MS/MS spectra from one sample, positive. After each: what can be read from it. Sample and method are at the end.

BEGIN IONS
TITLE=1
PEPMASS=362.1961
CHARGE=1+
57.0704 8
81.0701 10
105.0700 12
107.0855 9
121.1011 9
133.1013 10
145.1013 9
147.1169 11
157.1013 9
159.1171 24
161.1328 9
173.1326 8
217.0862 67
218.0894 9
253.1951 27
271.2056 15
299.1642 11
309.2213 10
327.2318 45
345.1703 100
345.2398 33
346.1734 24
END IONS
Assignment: Likely formula C20H24O5 ([M+NH4]+, ion C20H28NO5+). (p = 0.95). It comes off at 241 s.
Peak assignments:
m/z 57.0704 C4H9+
m/z 81.0701 C6H9+
m/z 105.0700 C8H9+
m/z 107.0855 C8H11+
m/z 121.1011 C9H13+
m/z 133.1013 C10H13+
m/z 145.1013 C11H13+
m/z 147.1169 C11H15+
m/z 157.1013 C12H13+
m/z 159.1171 C12H15+
m/z 161.1328 C12H17+
m/z 173.1326 C13H17+ (loss of C7H11NO5)
m/z 217.0862 C13H13O3+ (loss of C7H15NO2)
m/z 253.1951 C19H25+ (loss of CH3NO5)
m/z 271.2056 C19H27O+ (loss of CHNO4)
m/z 299.1642 C19H23O3+ (loss of CH5NO2)
m/z 345.1703 C20H25O5+ (loss of NH3)

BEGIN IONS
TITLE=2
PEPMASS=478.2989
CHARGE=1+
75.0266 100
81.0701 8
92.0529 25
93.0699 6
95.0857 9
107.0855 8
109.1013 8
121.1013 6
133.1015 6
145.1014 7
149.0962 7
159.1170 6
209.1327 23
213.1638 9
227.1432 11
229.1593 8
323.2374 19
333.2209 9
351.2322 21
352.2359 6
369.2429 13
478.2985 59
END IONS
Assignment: Likely formula C27H43NO4S ([M+H]+, ion C27H44NO4S+). Class: Steroids and steroid derivatives. (p = 0.88). It comes off at 241 s.
Peak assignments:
m/z 75.0266 C3H7S+
m/z 81.0701 C6H9+
m/z 92.0529 C3H10NS+
m/z 93.0699 C7H9+
m/z 95.0857 C7H11+
m/z 107.0855 C8H11+
m/z 109.1013 C8H13+
m/z 121.1013 C9H13+
m/z 133.1015 C10H13+
m/z 145.1014 C11H13+
m/z 149.0962 C10H13O+
m/z 159.1170 C12H15+
m/z 209.1327 C16H17+
m/z 213.1638 C16H21+
m/z 227.1432 C16H19O+
m/z 229.1593 C16H21O+
m/z 323.2374 C23H31O+ (loss of C4H13NO3S)
m/z 333.2209 C24H29O+ (loss of C3H15NO3S)
m/z 351.2322 C24H31O2+ (loss of C3H13NO2S)
m/z 369.2429 C24H33O3+ (loss of C3H11NOS)
m/z 478.2985 C27H44NO4S+ (precursor)
Structure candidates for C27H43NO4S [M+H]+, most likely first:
CSCCNC(=O)CCC(C)C1CCC2C3C(=O)CC4CC(O)CCC4(C)C3CC(=O)C12C (in silico) (0.14)
other (0.86)

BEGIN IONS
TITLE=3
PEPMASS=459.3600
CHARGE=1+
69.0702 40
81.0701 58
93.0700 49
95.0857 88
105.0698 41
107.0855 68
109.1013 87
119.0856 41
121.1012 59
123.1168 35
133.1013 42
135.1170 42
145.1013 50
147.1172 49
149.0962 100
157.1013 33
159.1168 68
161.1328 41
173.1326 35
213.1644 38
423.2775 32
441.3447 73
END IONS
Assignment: The ion is best explained as C33H47O+. It comes off at 258 s.
Peak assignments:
m/z 69.0702 C5H9+
m/z 81.0701 C6H9+
m/z 93.0700 C7H9+
m/z 95.0857 C7H11+
m/z 105.0698 C8H9+
m/z 107.0855 C8H11+
m/z 109.1013 C8H13+
m/z 119.0856 C9H11+
m/z 121.1012 C9H13+
m/z 123.1168 C9H15+
m/z 133.1013 C10H13+
m/z 135.1170 C10H15+
m/z 145.1013 C11H13+
m/z 147.1172 C11H15+
m/z 149.0962 C10H13O+
m/z 157.1013 C12H13+
m/z 159.1168 C12H15+
m/z 161.1328 C12H17+
m/z 173.1326 C13H17+
m/z 213.1644 C16H21+

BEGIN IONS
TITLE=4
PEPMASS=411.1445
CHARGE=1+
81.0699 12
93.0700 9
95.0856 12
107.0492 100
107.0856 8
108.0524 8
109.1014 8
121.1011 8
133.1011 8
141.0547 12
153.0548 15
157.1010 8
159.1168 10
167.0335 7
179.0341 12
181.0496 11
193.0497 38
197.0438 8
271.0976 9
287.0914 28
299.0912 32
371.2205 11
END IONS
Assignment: Likely formula C23H22O7 ([M+H]+, ion C23H23O7+). (p = 0.97). It comes off at 260 s.
Peak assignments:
m/z 81.0699 C6H9+
m/z 93.0700 C7H9+
m/z 95.0856 C7H11+
m/z 107.0492 C7H7O+
m/z 107.0856 C8H11+
m/z 109.1014 C8H13+
m/z 121.1011 C9H13+
m/z 133.1011 C10H13+
m/z 141.0547 C7H9O3+
m/z 153.0548 C8H9O3+
m/z 157.1010 C12H13+
m/z 159.1168 C12H15+
m/z 167.0335 C8H7O4+
m/z 179.0341 C9H7O4+
m/z 181.0496 C9H9O4+
m/z 193.0497 C10H9O4+
m/z 197.0438 C9H9O5+
m/z 271.0976 C16H15O4+ (loss of C7H8O3)
m/z 287.0914 C16H15O5+ (loss of C7H8O2)
m/z 299.0912 C17H15O5+ (loss of C6H8O2)
Structure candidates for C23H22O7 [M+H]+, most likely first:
COc1cc(O)c(Cc2ccccc2O)c(O)c1C(=O)C(O)Cc1ccc(O)cc1 (in silico) (0.15)
other (0.85)

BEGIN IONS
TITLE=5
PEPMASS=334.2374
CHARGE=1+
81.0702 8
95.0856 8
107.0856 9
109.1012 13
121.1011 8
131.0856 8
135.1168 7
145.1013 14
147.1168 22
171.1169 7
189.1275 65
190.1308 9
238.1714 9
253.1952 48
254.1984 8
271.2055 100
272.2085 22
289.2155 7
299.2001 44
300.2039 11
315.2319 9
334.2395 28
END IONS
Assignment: Likely formula C20H28O3 ([M+NH4]+, ion C20H32NO3+). (p = 0.98). It comes off at 277 s.
Peak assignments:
m/z 81.0702 C6H9+
m/z 95.0856 C7H11+
m/z 107.0856 C8H11+
m/z 109.1012 C8H13+
m/z 121.1011 C9H13+
m/z 131.0856 C10H11+
m/z 135.1168 C10H15+ (loss of C10H17NO3)
m/z 145.1013 C11H13+ (loss of C9H19NO3)
m/z 147.1168 C11H15+ (loss of C9H17NO3)
m/z 171.1169 C13H15+ (loss of C7H17NO3)
m/z 189.1275 C13H17O+ (loss of C7H15NO2)
m/z 253.1952 C19H25+ (loss of CH7NO3)
m/z 271.2055 C19H27O+ (loss of CH5NO2)
m/z 289.2155 C19H29O2+ (loss of CH3NO)
m/z 299.2001 C20H27O2+ (loss of H2O + NH3)
m/z 334.2395 C20H32NO3+ (precursor)
Structure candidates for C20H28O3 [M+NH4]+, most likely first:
CC(C)(O)c1ccc2c(c1)CCC1C(C)(C(=O)O)CCCC21C (0.18)
Majusanic acid E, CC(CO)c1ccc2c(c1)CCC1C(C)(C(=O)O)CCCC21C (0.06)
other (0.76)

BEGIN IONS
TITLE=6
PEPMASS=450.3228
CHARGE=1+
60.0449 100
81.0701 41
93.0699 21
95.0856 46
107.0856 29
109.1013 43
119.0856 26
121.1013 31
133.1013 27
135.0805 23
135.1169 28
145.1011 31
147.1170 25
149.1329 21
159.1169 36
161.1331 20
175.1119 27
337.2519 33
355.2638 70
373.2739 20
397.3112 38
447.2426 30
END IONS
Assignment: The ion is C26H44NO5+. (p = 0.99). It comes off at 279 s.
Peak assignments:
m/z 81.0701 C6H9+
m/z 93.0699 C7H9+
m/z 95.0856 C7H11+
m/z 107.0856 C8H11+
m/z 109.1013 C8H13+
m/z 119.0856 C9H11+
m/z 121.1013 C9H13+
m/z 133.1013 C10H13+
m/z 135.0805 C9H11O+
m/z 135.1169 C10H15+
m/z 145.1011 C11H13+
m/z 147.1170 C11H15+
m/z 149.1329 C11H17+
m/z 159.1169 C12H15+
m/z 161.1331 C12H17+
m/z 175.1119 C12H15O+
m/z 337.2519 C24H33O+ (loss of C2H11NO4)
m/z 355.2638 C24H35O2+ (loss of C2H9NO3)
m/z 373.2739 C24H37O3+ (loss of C2H7NO2)

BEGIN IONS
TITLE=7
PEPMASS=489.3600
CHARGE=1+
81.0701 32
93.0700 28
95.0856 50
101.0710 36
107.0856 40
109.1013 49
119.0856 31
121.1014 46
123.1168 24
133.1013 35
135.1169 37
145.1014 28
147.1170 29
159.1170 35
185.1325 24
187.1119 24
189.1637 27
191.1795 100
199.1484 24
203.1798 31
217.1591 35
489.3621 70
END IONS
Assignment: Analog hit: Platanic acid | CC(=O)C1CCC2(C(=O)O)CCC3(C)C(CCC4C5(C)CCC(O)C(C)(C)C5CCC43C)C12 | [M+H]+ | delta +30.0106 | +CH2O. Formula C30H48O5, [M+H]+. The scaffold is a hypothesis. It comes off at 286 s.
Peak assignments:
m/z 81.0701 C6H9+
m/z 93.0700 C7H9+
m/z 95.0856 C7H11+
m/z 107.0856 C8H11+
m/z 109.1013 C8H13+
m/z 119.0856 C9H11+
m/z 121.1014 C9H13+
m/z 123.1168 C9H15+
m/z 133.1013 C10H13+
m/z 135.1169 C10H15+
m/z 145.1014 C11H13+
m/z 147.1170 C11H15+
m/z 159.1170 C12H15+
m/z 185.1325 C14H17+
m/z 189.1637 C14H21+
m/z 191.1795 C14H23+
m/z 203.1798 C15H23+
m/z 217.1591 C15H21O+
m/z 489.3621 C30H49O5+ (precursor)

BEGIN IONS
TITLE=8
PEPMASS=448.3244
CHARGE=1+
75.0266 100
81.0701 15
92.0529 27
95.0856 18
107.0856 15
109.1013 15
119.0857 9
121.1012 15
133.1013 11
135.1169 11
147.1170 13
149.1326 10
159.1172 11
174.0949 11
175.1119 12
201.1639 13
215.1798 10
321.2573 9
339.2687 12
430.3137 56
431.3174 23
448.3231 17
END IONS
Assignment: Ion formula probably C27H46NO2S+. (p = 0.84). It comes off at 291 s.
Peak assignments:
m/z 75.0266 C3H7S+
m/z 81.0701 C6H9+
m/z 92.0529 C3H10NS+
m/z 95.0856 C7H11+
m/z 107.0856 C8H11+
m/z 109.1013 C8H13+
m/z 119.0857 C9H11+
m/z 121.1012 C9H13+
m/z 133.1013 C10H13+
m/z 135.1169 C10H15+
m/z 147.1170 C11H15+
m/z 149.1326 C11H17+
m/z 159.1172 C12H15+
m/z 174.0949 C8H16NOS+
m/z 175.1119 C12H15O+
m/z 201.1639 C15H21+
m/z 215.1798 C16H23+
m/z 321.2573 C24H33+ (loss of C3H13NO2S)
m/z 339.2687 C24H35O+ (loss of C3H11NOS)
m/z 430.3137 C27H44NOS+ (loss of H2O)
m/z 448.3231 C27H46NO2S+ (precursor)

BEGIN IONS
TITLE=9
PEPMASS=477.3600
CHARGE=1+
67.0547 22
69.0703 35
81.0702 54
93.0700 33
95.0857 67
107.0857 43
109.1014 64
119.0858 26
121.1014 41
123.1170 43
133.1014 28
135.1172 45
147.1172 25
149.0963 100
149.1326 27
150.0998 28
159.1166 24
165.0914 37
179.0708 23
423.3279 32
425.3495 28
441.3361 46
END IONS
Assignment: Best formula C29H48O5 as [M+H]+; not identified further. It comes off at 308 s.
Peak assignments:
m/z 67.0547 C5H7+
m/z 69.0703 C5H9+
m/z 81.0702 C6H9+
m/z 93.0700 C7H9+
m/z 95.0857 C7H11+
m/z 107.0857 C8H11+
m/z 109.1014 C8H13+
m/z 119.0858 C9H11+
m/z 121.1014 C9H13+
m/z 123.1170 C9H15+
m/z 133.1014 C10H13+
m/z 135.1172 C10H15+
m/z 147.1172 C11H15+
m/z 149.0963 C10H13O+
m/z 149.1326 C11H17+
m/z 159.1166 C12H15+
m/z 165.0914 C10H13O2+
m/z 179.0708 C10H11O3+
m/z 423.3279 C29H43O2+ (loss of 3 H2O)
m/z 441.3361 C29H45O3+ (loss of 2 H2O)

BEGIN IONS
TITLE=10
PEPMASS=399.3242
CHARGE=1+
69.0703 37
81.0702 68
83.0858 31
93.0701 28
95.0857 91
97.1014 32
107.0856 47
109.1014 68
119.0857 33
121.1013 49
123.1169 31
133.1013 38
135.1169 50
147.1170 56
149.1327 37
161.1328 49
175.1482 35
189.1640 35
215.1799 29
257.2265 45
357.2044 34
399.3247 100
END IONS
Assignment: Level 4: C22H42N2O4 | [M+H]+. It comes off at 312 s.
Peak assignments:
m/z 69.0703 C5H9+
m/z 81.0702 C6H9+
m/z 83.0858 C6H11+
m/z 93.0701 C7H9+
m/z 95.0857 C7H11+
m/z 97.1014 C7H13+
m/z 107.0856 C8H11+
m/z 109.1014 C8H13+
m/z 119.0857 C9H11+
m/z 121.1013 C9H13+
m/z 123.1169 C9H15+
m/z 133.1013 C10H13+
m/z 135.1169 C10H15+
m/z 147.1170 C11H15+
m/z 149.1327 C11H17+
m/z 161.1328 C12H17+
m/z 175.1482 C13H19+
m/z 189.1640 C14H21+
m/z 215.1799 C16H23+ (loss of C6H20N2O4)
m/z 257.2265 C19H29+ (loss of C3H14N2O4)
m/z 399.3247 C22H43N2O4+ (precursor)

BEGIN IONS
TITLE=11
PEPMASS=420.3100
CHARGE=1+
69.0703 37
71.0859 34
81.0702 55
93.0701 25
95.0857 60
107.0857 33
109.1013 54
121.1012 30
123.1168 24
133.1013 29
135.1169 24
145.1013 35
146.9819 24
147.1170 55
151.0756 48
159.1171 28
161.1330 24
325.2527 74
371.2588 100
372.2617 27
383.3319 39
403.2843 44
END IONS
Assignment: The ion is C25H42NO4+. (p = 0.92). It comes off at 318 s.
Peak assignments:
m/z 69.0703 C5H9+
m/z 71.0859 C5H11+
m/z 81.0702 C6H9+
m/z 93.0701 C7H9+
m/z 95.0857 C7H11+
m/z 107.0857 C8H11+
m/z 109.1013 C8H13+
m/z 121.1012 C9H13+
m/z 123.1168 C9H15+
m/z 133.1013 C10H13+
m/z 135.1169 C10H15+
m/z 145.1013 C11H13+
m/z 147.1170 C11H15+
m/z 151.0756 C9H11O2+
m/z 159.1171 C12H15+
m/z 161.1330 C12H17+
m/z 325.2527 C23H33O+ (loss of C2H9NO3)
m/z 371.2588 C24H35O3+ (loss of CH7NO)
m/z 403.2843 C25H39O4+ (loss of NH3)

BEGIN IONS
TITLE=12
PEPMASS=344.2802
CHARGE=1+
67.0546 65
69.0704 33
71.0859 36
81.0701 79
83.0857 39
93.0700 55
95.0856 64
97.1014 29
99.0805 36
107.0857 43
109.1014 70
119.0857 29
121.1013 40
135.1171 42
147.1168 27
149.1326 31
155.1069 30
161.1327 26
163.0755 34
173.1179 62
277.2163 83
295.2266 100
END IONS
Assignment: Likely formula C19H34O4 ([M+NH4]+, ion C19H38NO4+). (p = 0.94). It comes off at 319 s.
Peak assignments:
m/z 67.0546 C5H7+
m/z 69.0704 C5H9+
m/z 71.0859 C5H11+
m/z 81.0701 C6H9+
m/z 83.0857 C6H11+
m/z 93.0700 C7H9+
m/z 95.0856 C7H11+
m/z 97.1014 C7H13+
m/z 99.0805 C6H11O+
m/z 107.0857 C8H11+
m/z 109.1014 C8H13+
m/z 119.0857 C9H11+
m/z 121.1013 C9H13+
m/z 135.1171 C10H15+
m/z 147.1168 C11H15+ (loss of C8H23NO4)
m/z 149.1326 C11H17+ (loss of C8H21NO4)
m/z 155.1069 C9H15O2+ (loss of C10H23NO2)
m/z 161.1327 C12H17+ (loss of C7H21NO4)
m/z 163.0755 C10H11O2+ (loss of C9H27NO2)
m/z 173.1179 C9H17O3+ (loss of C10H21NO)
m/z 277.2163 C18H29O2+ (loss of CH9NO2)
m/z 295.2266 C18H31O3+ (loss of CH7NO)

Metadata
Source: Rattus norvegicus
Mass spectrometer: Q Exactive
Run details: material: feces
Dataset: ONR RatStudy
